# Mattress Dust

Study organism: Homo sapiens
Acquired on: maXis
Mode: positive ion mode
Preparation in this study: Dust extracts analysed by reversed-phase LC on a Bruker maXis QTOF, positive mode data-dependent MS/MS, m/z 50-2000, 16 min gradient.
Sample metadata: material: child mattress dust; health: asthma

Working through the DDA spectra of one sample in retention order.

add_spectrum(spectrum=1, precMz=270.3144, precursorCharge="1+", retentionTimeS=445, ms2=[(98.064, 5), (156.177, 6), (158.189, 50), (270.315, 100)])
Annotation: Ion formula C18H40N+; adduct and structure open. Class: Organonitrogen compounds. Confidence 0.92.
Peak assignments: 158.189 C10H24N+; 270.315 C18H40N+ precursor

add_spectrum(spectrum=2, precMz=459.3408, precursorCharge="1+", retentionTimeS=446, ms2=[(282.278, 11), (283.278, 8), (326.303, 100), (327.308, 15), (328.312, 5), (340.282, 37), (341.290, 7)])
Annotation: Likely formula C24H46N2O6 ([M+H]+, ion C24H47N2O6+). Class: Carboxylic acids and derivatives. Confidence 0.97.
Peak assignments: 282.278 C18H36NO+; 283.278 C17H35N2O+; 326.303 C20H40NO2+; 340.282 C20H38NO3+
Ranked candidates for C24H46N2O6 [M+H]+: 48% CCCCCCCCCCCCCCCC(=O)N(CCO)CCN(CC(=O)O)CC(=O)O; 52% none of these

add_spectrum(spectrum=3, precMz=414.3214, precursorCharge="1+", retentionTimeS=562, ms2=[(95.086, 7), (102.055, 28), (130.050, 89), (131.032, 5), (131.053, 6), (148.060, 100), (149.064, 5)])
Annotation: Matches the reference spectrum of Glu-C18:0. Formula C23H43NO5, ion [M+H]+, structure CCCCCCCCCCCCCCCCCC(=O)NC(CCC(=O)O)C(=O)O. The spectrum does not place double bonds or branches.
Peak assignments: 95.086 C7H11+; 102.055 C4H8NO2+; 130.050 C5H8NO3+; 148.060 C5H10NO4+

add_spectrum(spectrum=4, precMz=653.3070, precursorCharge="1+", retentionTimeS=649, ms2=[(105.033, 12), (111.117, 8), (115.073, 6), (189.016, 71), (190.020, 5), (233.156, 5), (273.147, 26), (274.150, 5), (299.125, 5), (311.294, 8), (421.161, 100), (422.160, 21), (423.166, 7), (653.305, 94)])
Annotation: Likely formula C38H46O8 ([M+Na]+, ion C38H46NaO8+). Class: Benzene and substituted derivatives. Confidence 0.93.
Peak assignments: 105.033 C7H5O+; 111.117 C8H15+; 189.016 C8H6NaO4+; 233.156 C15H21O2+; 653.305 C38H46NaO8+ precursor
